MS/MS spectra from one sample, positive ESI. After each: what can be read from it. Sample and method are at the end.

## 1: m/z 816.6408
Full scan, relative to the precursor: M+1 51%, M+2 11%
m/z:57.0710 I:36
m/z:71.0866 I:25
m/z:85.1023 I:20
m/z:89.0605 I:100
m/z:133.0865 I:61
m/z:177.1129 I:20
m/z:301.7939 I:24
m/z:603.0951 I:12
C42H90NO13+; most likely C42H86O13 as [M+NH4]+. No structure assigned. Class: Organooxygen compounds. (p = 0.94). Retention time: 220 s. Collision energy 40.
Structure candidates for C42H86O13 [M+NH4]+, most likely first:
- CCCCCCCCCCCCCCCCCCOCCOCCOCCOCCOCCOCCOCCOCCOCCOCCOCCOCCO (0.49)
- something else (0.51)
Peaks:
- 57.0710 C4H9+
- 71.0866 C5H11+
- 85.1023 C6H13+
- 89.0605 C4H9O2+
- 133.0865 C6H13O3+
- 177.1129 C8H17O4+

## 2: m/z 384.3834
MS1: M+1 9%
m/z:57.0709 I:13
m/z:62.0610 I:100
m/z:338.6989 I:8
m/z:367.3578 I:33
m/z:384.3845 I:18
Ion formula C24H50NO2+; adduct and structure open. (p = 0.99). Retention time: 231 s. Collision energy 40.
Structure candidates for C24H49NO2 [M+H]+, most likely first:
- NAE 22:0, CCCCCCCCCCCCCCCCCCCCCC(=O)NCCO (0.16)
- something else (0.84)
Peaks:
- 57.0709 C4H9+
- 62.0610 C2H8NO+
- 384.3845 C24H50NO2+ precursor

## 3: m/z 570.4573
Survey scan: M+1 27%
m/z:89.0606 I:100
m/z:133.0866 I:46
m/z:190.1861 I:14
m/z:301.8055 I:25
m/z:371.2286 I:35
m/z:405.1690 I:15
C29H64NO9+; most likely C29H60O9 as [M+NH4]+. No structure assigned. Class: Organooxygen compounds. (p = 0.92). Retention time: 232 s. Collision energy 40.
Structure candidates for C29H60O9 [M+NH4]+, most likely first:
- CCCCCCCCCCCC(C)OCCOCCOCCOCCOCCOCCOCCOCCO (0.26)
- CCCCCCCCCCCCCOCCOCCOCCOCCOCCOCCOCCOCCO (0.14)
- CCCCCCCCCCC(CC)OCCOCCOCCOCCOCCOCCOCCOCCO (in silico) (0.04)
- CCCCCCC(CCCCCC)OCCOCCOCCOCCOCCOCCOCCOCCO (in silico) (0.03)
- something else (0.53)
Peaks:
- 89.0606 C4H9O2+
- 133.0866 C6H13O3+
- 371.2286 C16H35O9+

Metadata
Acquired on: Thermo Q Exactive HF hybrid Orbitrap
Run type: blank
Dataset: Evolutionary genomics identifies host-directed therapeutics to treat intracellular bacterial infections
